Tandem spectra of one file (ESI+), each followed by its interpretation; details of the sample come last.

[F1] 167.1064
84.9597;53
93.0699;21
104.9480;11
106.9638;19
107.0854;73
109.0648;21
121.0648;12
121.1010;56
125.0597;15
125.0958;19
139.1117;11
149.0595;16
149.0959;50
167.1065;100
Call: Composition C10H15O2+; not identified further. Confidence 1.00. Retention 814 s.
Peaks:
167.1065 C10H15O2+ precursor
149.0959 C10H13O+ (H2O lost)
139.1117 C9H15O+ (CO lost)
125.0958 C8H13O+ (C2H2O lost)
125.0597 C7H9O2+ (C3H6 lost)
121.1010 C9H13+ (CH2O2 lost)
121.0648 C8H9O+ (C2H6O lost)
109.0648 C7H9O+ (C3H6O lost)
107.0854 C8H11+ (C2H4O2 lost)
93.0699 C7H9+ (C3H6O2 lost)

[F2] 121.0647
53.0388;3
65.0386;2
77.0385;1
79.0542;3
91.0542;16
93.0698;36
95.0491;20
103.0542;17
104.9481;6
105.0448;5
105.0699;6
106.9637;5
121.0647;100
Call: Composition C8H9O+; not identified further. Possibly formed in the source. Confidence 1.00. Retention 807 s.
Peaks:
121.0647 C8H9O+ precursor
103.0542 C8H7+ (H2O lost)
95.0491 C6H7O+ (C2H2 lost)
93.0698 C7H9+ (CO lost)
91.0542 C7H7+ (CH2O lost)
79.0542 C6H7+ (C2H2O lost)
65.0386 C5H5+ (C3H4O lost)
53.0388 C4H5+ (C4H4O lost)

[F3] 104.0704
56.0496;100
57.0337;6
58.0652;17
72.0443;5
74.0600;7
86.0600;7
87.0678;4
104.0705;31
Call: Composition C4H10NO2+; not identified further. Possibly formed in the source. Confidence 1.00. Retention 818 s.
Peaks:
104.0705 C4H10NO2+ precursor
86.0600 C4H8NO+ (H2O lost)
74.0600 C3H8NO+ (CH2O lost)
72.0443 C3H6NO+ (CH4O lost)
58.0652 C3H8N+ (CH2O2 lost)
57.0337 C3H5O+ (CH5NO lost)
56.0496 C3H6N+ (CH4O2 lost)

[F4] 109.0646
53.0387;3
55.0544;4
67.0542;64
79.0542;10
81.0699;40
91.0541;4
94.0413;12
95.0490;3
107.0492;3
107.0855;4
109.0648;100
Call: Composition C7H9O+; not identified further. Confidence 1.00. Retention 804 s.
Peaks:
109.0648 C7H9O+ precursor
95.0490 C6H7O+ (CH2 lost)
94.0413 C6H6O+•
91.0541 C7H7+ (H2O lost)
81.0699 C6H9+ (CO lost)
79.0542 C6H7+ (CH2O lost)
67.0542 C5H7+ (C2H2O lost)
55.0544 C4H7+ (C3H2O lost)
53.0387 C4H5+ (C3H4O lost)

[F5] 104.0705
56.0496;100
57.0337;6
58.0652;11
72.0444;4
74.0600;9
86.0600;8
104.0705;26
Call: Composition C4H10NO2+; not identified further. Possibly formed in the source. Confidence 1.00. Retention 796 s.
Peaks:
104.0705 C4H10NO2+ precursor
86.0600 C4H8NO+ (H2O lost)
74.0600 C3H8NO+ (CH2O lost)
72.0444 C3H6NO+ (CH4O lost)
58.0652 C3H8N+ (CH2O2 lost)
57.0337 C3H5O+ (CH5NO lost)
56.0496 C3H6N+ (CH4O2 lost)

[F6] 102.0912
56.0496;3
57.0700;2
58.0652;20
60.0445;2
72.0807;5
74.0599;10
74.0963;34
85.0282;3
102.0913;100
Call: Composition C5H12NO+; not identified further. Confidence 1.00. Retention 799 s.
Peaks:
102.0913 C5H12NO+ precursor
74.0963 C4H12N+ (CO lost)
74.0599 C3H8NO+ (C2H4 lost)
72.0807 C4H10N+ (CH2O lost)
60.0445 C2H6NO+ (C3H6 lost)
58.0652 C3H8N+ (C2H4O lost)
57.0700 C4H9+ (CH3NO lost)
56.0496 C3H6N+ (C2H6O lost)

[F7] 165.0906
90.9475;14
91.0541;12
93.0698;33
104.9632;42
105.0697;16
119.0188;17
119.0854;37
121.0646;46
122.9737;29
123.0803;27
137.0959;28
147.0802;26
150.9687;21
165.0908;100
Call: Composition C10H13O2+; not identified further. Possibly formed in the source. Confidence 0.99. Retention 801 s.
Peaks:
165.0908 C10H13O2+ precursor
147.0802 C10H11O+ (H2O lost)
137.0959 C9H13O+ (CO lost)
123.0803 C8H11O+ (C2H2O lost)
121.0646 C8H9O+ (C2H4O lost)
119.0854 C9H11+ (CH2O2 lost)
105.0697 C8H9+ (C2H4O2 lost)
93.0698 C7H9+ (C3H4O2 lost)
91.0541 C7H7+ (C3H6O2 lost)

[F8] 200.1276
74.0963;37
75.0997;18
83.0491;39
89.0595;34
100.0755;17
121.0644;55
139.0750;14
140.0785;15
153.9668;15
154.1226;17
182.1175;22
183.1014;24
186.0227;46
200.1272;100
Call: Composition C10H18NO3+; not identified further. Confidence 1.00. Retention 800 s.
Peaks:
200.1272 C10H18NO3+ precursor
183.1014 C10H15O3+ (NH3 lost)
182.1175 C10H16NO2+ (H2O lost)
154.1226 C9H16NO+ (CH2O2 lost)
139.0750 C8H11O2+ (C2H7NO lost)
121.0644 C8H9O+ (C2H9NO2 lost)
89.0595 C4H9O2+
83.0491 C5H7O+

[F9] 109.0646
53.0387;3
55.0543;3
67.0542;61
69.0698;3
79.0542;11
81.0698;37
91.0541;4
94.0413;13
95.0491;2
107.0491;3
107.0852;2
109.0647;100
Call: Composition C7H9O+; not identified further. Confidence 1.00. Retention 816 s.
Peaks:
109.0647 C7H9O+ precursor
94.0413 C6H6O+•
91.0541 C7H7+ (H2O lost)
81.0698 C6H9+ (CO lost)
79.0542 C6H7+ (CH2O lost)
67.0542 C5H7+ (C2H2O lost)
55.0543 C4H7+ (C3H2O lost)
53.0387 C4H5+ (C3H4O lost)

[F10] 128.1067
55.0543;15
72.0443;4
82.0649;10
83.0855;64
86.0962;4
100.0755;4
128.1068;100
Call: Composition C7H14NO+; not identified further. Confidence 1.00. Retention 816 s.
Peaks:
128.1068 C7H14NO+ precursor
100.0755 C5H10NO+ (C2H4 lost)
86.0962 C5H12N+ (C2H2O lost)
83.0855 C6H11+ (CH3NO lost)
82.0649 C5H8N+ (C2H6O lost)
72.0443 C3H6NO+ (C4H8 lost)
55.0543 C4H7+ (C3H7NO lost)

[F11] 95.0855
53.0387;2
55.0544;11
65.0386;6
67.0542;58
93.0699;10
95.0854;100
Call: Composition C7H11+; not identified further. Confidence 1.00. Retention 802 s.
Peaks:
95.0854 C7H11+ precursor
67.0542 C5H7+ (C2H4 lost)
65.0386 C5H5+ (C2H6 lost)
55.0544 C4H7+ (C3H4 lost)

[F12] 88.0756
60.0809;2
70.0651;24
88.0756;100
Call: Composition C4H10NO+; not identified further. Confidence 1.00. Retention 803 s.
Peaks:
88.0756 C4H10NO+ precursor
70.0651 C4H8N+ (H2O lost)
60.0809 C3H10N+ (CO lost)

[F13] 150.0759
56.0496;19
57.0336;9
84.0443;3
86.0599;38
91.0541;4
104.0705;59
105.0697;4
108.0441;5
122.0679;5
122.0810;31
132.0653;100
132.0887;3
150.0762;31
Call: Likely formula C5H11NO4 ([M+H]+, ion C5H12NO4+). Confidence 0.99. Retention 808 s.
Structure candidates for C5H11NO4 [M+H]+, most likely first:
N-[1,3-dihydroxy-2-(hydroxymethyl)propan-2-yl]formamide, O=CNC(CO)(CO)CO 0.48
N-(2,3,4-trihydroxybutyl)formamide, O=CNCC(O)C(O)CO 0.10
something else 0.42
Peaks:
150.0762 C5H12NO4+ precursor
132.0653 C5H10NO3+ (H2O lost)
122.0810 C4H12NO3+ (CO lost)
104.0705 C4H10NO2+ (CH2O2 lost)
86.0599 C4H8NO+ (CH2O2 + H2O lost)
57.0336 C3H5O+ (C2H7NO3 lost)
56.0496 C3H6N+ (C2H6O4 lost)

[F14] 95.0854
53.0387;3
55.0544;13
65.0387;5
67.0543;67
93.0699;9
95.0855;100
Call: Composition C7H11+; not identified further. Confidence 1.00. Retention 813 s.
Peaks:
95.0855 C7H11+ precursor
67.0543 C5H7+ (C2H4 lost)
65.0387 C5H5+ (C2H6 lost)
55.0544 C4H7+ (C3H4 lost)

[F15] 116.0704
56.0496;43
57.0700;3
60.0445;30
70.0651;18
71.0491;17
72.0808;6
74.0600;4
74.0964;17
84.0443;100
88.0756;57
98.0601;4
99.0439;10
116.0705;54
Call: Composition C5H10NO2+; not identified further. Confidence 1.00. Retention 812 s.
Peaks:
116.0705 C5H10NO2+ precursor
99.0439 C5H7O2+ (NH3 lost)
88.0756 C4H10NO+ (CO lost)
84.0443 C4H6NO+ (CH4O lost)
74.0600 C3H8NO+ (C2H2O lost)
72.0808 C4H10N+ (CO2 lost)
71.0491 C4H7O+ (CH3NO lost)
70.0651 C4H8N+ (CH2O2 lost)
60.0445 C2H6NO+ (C3H4O lost)
56.0496 C3H6N+ (C2H4O2 lost)

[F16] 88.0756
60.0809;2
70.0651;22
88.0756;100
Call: Likely formula C4H9NO ([M+H]+, ion C4H10NO+). Confidence 0.97. Retention 814 s.
Structure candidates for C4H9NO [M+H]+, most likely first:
Morpholine, C1COCCN1 0.11
2-(1-Aziridinyl)ethanol, OCCN1CC1 0.06
something else 0.83
Peaks:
88.0756 C4H10NO+ precursor
70.0651 C4H8N+ (H2O lost)
60.0809 C3H10N+ (CO lost)

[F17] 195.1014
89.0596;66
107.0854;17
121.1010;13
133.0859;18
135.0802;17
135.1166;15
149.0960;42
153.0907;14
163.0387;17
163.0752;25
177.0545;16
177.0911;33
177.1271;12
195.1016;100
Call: Composition C11H15O3+; not identified further. Confidence 1.00. Retention 811 s.
Peaks:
195.1016 C11H15O3+ precursor
177.0911 C11H13O2+ (H2O lost)
163.0752 C10H11O2+ (CH4O lost)
153.0907 C9H13O2+ (C2H2O lost)
149.0960 C10H13O+ (CH2O2 lost)
135.0802 C9H11O+ (C2H4O2 lost)
121.1010 C9H13+ (C2H2O3 lost)
107.0854 C8H11+ (C3H4O3 lost)

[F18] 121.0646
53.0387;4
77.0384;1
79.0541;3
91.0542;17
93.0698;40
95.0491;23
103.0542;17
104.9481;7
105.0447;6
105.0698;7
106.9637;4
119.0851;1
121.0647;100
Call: Composition C8H9O+; not identified further. Possibly formed in the source. Confidence 1.00. Retention 796 s.
Peaks:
121.0647 C8H9O+ precursor
103.0542 C8H7+ (H2O lost)
95.0491 C6H7O+ (C2H2 lost)
93.0698 C7H9+ (CO lost)
91.0542 C7H7+ (CH2O lost)
79.0541 C6H7+ (C2H2O lost)
53.0387 C4H5+ (C4H4O lost)

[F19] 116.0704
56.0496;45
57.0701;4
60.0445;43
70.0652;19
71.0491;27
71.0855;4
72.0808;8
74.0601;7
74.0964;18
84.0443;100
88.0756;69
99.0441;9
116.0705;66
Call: Composition C5H10NO2+; not identified further. Confidence 1.00. Retention 794 s.
Peaks:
116.0705 C5H10NO2+ precursor
99.0441 C5H7O2+ (NH3 lost)
88.0756 C4H10NO+ (CO lost)
84.0443 C4H6NO+ (CH4O lost)
74.0601 C3H8NO+ (C2H2O lost)
72.0808 C4H10N+ (CO2 lost)
71.0491 C4H7O+ (CH3NO lost)
70.0652 C4H8N+ (CH2O2 lost)
60.0445 C2H6NO+ (C3H4O lost)
56.0496 C3H6N+ (C2H4O2 lost)

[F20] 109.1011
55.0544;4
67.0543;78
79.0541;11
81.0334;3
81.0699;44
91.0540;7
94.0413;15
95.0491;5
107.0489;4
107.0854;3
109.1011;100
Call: Composition C8H13+; not identified further. Confidence 1.00. Retention 806 s.
Peaks:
109.1011 C8H13+ precursor
81.0699 C6H9+ (C2H4 lost)
79.0541 C6H7+ (C2H6 lost)
67.0543 C5H7+ (C3H6 lost)
55.0544 C4H7+ (C4H6 lost)

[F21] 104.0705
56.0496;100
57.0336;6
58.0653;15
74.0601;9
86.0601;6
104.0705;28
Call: Composition C4H10NO2+; not identified further. Possibly formed in the source. Confidence 1.00. Retention 807 s.
Peaks:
104.0705 C4H10NO2+ precursor
86.0601 C4H8NO+ (H2O lost)
74.0601 C3H8NO+ (CH2O lost)
58.0653 C3H8N+ (CH2O2 lost)
57.0336 C3H5O+ (CH5NO lost)
56.0496 C3H6N+ (CH4O2 lost)

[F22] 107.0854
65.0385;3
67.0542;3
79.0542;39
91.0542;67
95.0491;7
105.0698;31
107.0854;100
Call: Composition C8H11+; not identified further. Possibly formed in the source. Confidence 1.00. Retention 806 s.
Peaks:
107.0854 C8H11+ precursor
91.0542 C7H7+ (CH4 lost)
79.0542 C6H7+ (C2H4 lost)
67.0542 C5H7+ (C3H4 lost)
65.0385 C5H5+ (C3H6 lost)

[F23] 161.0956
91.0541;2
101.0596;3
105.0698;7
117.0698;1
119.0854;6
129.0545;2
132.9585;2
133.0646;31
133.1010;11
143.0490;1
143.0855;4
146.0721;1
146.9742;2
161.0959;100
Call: Composition C11H13O+; not identified further. Confidence 1.00. Retention 810 s.
Peaks:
161.0959 C11H13O+ precursor
143.0855 C11H11+ (H2O lost)
133.1010 C10H13+ (CO lost)
133.0646 C9H9O+ (C2H4 lost)
119.0854 C9H11+ (C2H2O lost)
105.0698 C8H9+ (C3H4O lost)
91.0541 C7H7+ (C4H6O lost)

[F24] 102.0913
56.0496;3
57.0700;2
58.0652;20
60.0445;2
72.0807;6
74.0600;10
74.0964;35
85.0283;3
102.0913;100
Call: Composition C5H12NO+; not identified further. Confidence 1.00. Retention 811 s.
Peaks:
102.0913 C5H12NO+ precursor
74.0964 C4H12N+ (CO lost)
74.0600 C3H8NO+ (C2H4 lost)
72.0807 C4H10N+ (CH2O lost)
60.0445 C2H6NO+ (C3H6 lost)
58.0652 C3H8N+ (C2H4O lost)
57.0700 C4H9+ (CH3NO lost)
56.0496 C3H6N+ (C2H6O lost)

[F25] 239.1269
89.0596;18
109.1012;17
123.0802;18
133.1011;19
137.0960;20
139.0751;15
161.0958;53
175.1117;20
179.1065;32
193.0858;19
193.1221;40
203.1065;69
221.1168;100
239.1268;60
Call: Likely formula C13H18O4 ([M+H]+, ion C13H19O4+). Confidence 0.81. Retention 797 s.
Peaks:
239.1268 C13H19O4+ precursor
221.1168 C13H17O3+ (H2O lost)
203.1065 C13H15O2+ (2 H2O lost)
193.1221 C12H17O2+ (CH2O2 lost)
193.0858 C11H13O3+ (C2H6O lost)
179.1065 C11H15O2+ (C2H4O2 lost)
175.1117 C12H15O+ (CH2O2 + H2O lost)
161.0958 C11H13O+ (C2H6O3 lost)
139.0751 C8H11O2+
137.0960 C9H13O+
133.1011 C10H13+
123.0802 C8H11O+
109.1012 C8H13+
89.0596 C4H9O2+

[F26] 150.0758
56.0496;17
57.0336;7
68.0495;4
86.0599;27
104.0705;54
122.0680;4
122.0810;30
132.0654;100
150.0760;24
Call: Likely formula C5H11NO4 ([M+H]+, ion C5H12NO4+). Class: Carboxylic acids and derivatives. Confidence 0.99. Retention 797 s.
Structure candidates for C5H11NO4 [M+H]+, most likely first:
N-[1,3-dihydroxy-2-(hydroxymethyl)propan-2-yl]formamide, O=CNC(CO)(CO)CO 0.48
N-(2,3,4-trihydroxybutyl)formamide, O=CNCC(O)C(O)CO 0.10
something else 0.42
Peaks:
150.0760 C5H12NO4+ precursor
132.0654 C5H10NO3+ (H2O lost)
122.0810 C4H12NO3+ (CO lost)
104.0705 C4H10NO2+ (CH2O2 lost)
86.0599 C4H8NO+ (CH2O2 + H2O lost)
57.0336 C3H5O+ (C2H7NO3 lost)
56.0496 C3H6N+ (C2H6O4 lost)

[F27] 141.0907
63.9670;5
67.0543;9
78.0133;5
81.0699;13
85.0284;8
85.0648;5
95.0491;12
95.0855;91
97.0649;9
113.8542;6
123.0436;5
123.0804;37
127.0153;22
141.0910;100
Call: Composition C8H13O2+; not identified further. Confidence 1.00. Retention 806 s.
Peaks:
141.0910 C8H13O2+ precursor
123.0804 C8H11O+ (H2O lost)
97.0649 C6H9O+ (C2H4O lost)
95.0855 C7H11+ (CH2O2 lost)
95.0491 C6H7O+ (C2H6O lost)
85.0648 C5H9O+ (C3H4O lost)
85.0284 C4H5O2+ (C4H8 lost)
81.0699 C6H9+ (C2H4O2 lost)
67.0543 C5H7+ (C3H6O2 lost)

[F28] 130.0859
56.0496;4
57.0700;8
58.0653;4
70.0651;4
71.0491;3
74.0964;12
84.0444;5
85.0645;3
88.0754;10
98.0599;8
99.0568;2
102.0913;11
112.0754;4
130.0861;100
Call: Composition C6H12NO2+; not identified further. Confidence 1.00. Retention 795 s.
Peaks:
130.0861 C6H12NO2+ precursor
112.0754 C6H10NO+ (H2O lost)
102.0913 C5H12NO+ (CO lost)
98.0599 C5H8NO+ (CH4O lost)
88.0754 C4H10NO+ (C2H2O lost)
85.0645 C5H9O+ (CH3NO lost)
84.0444 C4H6NO+ (C2H6O lost)
74.0964 C4H12N+ (C2O2 lost)
71.0491 C4H7O+ (C2H5NO lost)
70.0651 C4H8N+ (C2H4O2 lost)
58.0653 C3H8N+ (C3H4O2 lost)
57.0700 C4H9+ (C2H3NO2 lost)
56.0496 C3H6N+ (C3H6O2 lost)

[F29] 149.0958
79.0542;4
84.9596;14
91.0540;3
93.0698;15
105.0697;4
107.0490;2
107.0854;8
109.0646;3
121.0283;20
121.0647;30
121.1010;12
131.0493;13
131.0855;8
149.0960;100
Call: Composition C10H13O+; not identified further. Confidence 1.00. Retention 802 s.
Peaks:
149.0960 C10H13O+ precursor
131.0855 C10H11+ (H2O lost)
121.1010 C9H13+ (CO lost)
121.0647 C8H9O+ (C2H4 lost)
109.0646 C7H9O+ (C3H4 lost)
107.0854 C8H11+ (C2H2O lost)
107.0490 C7H7O+ (C3H6 lost)
105.0697 C8H9+ (C2H4O lost)
93.0698 C7H9+ (C3H4O lost)
91.0540 C7H7+ (C3H6O lost)
79.0542 C6H7+ (C4H6O lost)

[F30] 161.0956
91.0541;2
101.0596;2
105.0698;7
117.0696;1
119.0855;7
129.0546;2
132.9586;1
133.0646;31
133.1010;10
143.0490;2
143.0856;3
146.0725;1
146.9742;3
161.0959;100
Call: Composition C11H13O+; not identified further. Confidence 1.00. Retention 798 s.
Peaks:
161.0959 C11H13O+ precursor
143.0856 C11H11+ (H2O lost)
133.1010 C10H13+ (CO lost)
133.0646 C9H9O+ (C2H4 lost)
119.0855 C9H11+ (C2H2O lost)
117.0696 C9H9+ (C2H4O lost)
105.0698 C8H9+ (C3H4O lost)
91.0541 C7H7+ (C4H6O lost)

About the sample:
MS platform: Q Exactive HF
Extract: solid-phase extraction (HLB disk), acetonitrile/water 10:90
Material: river surface water
Setting: river, Luxembourg monitoring
Method: LC-HRMS Q Exactive HF, positive mode
Data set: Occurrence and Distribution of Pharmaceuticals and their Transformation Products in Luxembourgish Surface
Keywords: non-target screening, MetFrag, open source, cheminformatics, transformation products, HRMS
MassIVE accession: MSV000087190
